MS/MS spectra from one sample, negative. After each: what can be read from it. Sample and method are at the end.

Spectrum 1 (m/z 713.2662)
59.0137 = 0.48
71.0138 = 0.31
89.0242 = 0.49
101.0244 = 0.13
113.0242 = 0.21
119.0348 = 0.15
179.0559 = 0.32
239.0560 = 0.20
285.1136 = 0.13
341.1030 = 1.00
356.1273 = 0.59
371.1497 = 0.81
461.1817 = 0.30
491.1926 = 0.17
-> Ion formula C33H45O17-; adduct and structure open. Collision energy 27.5.
Fragment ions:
59.0137 = C2H3O2-
71.0138 = C3H3O2-
89.0242 = C3H5O3-
101.0244 = C4H5O3-
113.0242 = C5H5O3-
119.0348 = C4H7O4-
179.0559 = C6H11O6-
239.0560 = C11H11O6-
285.1136 = C17H17O4-
341.1030 = C19H17O6-
356.1273 = C20H20O6-•
371.1497 = C21H23O6-
461.1817 = C24H29O9-
491.1926 = C25H31O10-

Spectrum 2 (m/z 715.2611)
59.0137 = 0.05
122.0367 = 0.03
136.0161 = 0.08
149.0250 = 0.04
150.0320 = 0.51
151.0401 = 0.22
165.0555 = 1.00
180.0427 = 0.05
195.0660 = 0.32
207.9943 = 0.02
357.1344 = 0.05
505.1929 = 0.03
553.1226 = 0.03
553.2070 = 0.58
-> Ion C36H43O15-, likely [M-H]- of C36H44O15; structure open. Likely class: Lignan glycosides. Collision energy 27.5.
Fragment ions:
59.0137 = C2H3O2-
150.0320 = C8H6O3-•
151.0401 = C8H7O3-
165.0555 = C9H9O3-
195.0660 = C10H11O4-
357.1344 = C20H21O6-
553.2070 = C30H33O10- loss of C6H10O5

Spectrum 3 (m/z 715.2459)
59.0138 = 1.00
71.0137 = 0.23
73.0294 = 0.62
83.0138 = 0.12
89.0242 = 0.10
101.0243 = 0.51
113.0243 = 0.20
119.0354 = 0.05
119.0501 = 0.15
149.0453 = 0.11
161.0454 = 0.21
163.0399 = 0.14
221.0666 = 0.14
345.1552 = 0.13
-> Ion formula C32H43O18-; adduct and structure open. Collision energy 27.5.
Fragment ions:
59.0138 = C2H3O2-
71.0137 = C3H3O2-
73.0294 = C3H5O2-
83.0138 = C4H3O2-
89.0242 = C3H5O3-
101.0243 = C4H5O3-
113.0243 = C5H5O3-
119.0354 = C4H7O4-
119.0501 = C8H7O-
149.0453 = C5H9O5-
161.0454 = C6H9O5-
163.0399 = C9H7O3-
221.0666 = C8H13O7-
345.1552 = C16H25O8-

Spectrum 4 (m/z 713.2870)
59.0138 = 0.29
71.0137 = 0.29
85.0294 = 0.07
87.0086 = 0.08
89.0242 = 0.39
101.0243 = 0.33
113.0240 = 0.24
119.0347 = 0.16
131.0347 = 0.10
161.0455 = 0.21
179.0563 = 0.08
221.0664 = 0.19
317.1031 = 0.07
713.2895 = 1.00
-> Ion formula probably C30H49O19-. Collision energy 27.5.
Fragment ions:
59.0138 = C2H3O2-
71.0137 = C3H3O2-
85.0294 = C4H5O2-
87.0086 = C3H3O3-
89.0242 = C3H5O3-
101.0243 = C4H5O3-
113.0240 = C5H5O3-
119.0347 = C4H7O4-
131.0347 = C5H7O4-
161.0455 = C6H9O5-
179.0563 = C6H11O6-
221.0664 = C8H13O7-
317.1031 = C17H17O6-
713.2895 = precursor

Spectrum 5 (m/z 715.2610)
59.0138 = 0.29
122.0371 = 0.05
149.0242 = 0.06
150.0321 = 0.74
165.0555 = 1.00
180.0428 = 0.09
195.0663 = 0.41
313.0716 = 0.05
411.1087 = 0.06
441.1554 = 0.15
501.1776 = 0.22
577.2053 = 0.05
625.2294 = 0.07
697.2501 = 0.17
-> Ion C36H43O15-, likely [M-H]- of C36H44O15; structure open. Collision energy 27.5.
Fragment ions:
59.0138 = C2H3O2-
149.0242 = C8H5O3-
150.0321 = C8H6O3-•
165.0555 = C9H9O3-
195.0663 = C10H11O4-
313.0716 = C17H13O6-
411.1087 = C22H19O8-
441.1554 = C24H25O8-
501.1776 = C26H29O10-
625.2294 = C33H37O12- loss of C3H6O3
697.2501 = C36H41O14- loss of H2O

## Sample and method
Organism listed for the study: Selaginella moellendorffii
Mass spectrometer: Q Exactive
Project: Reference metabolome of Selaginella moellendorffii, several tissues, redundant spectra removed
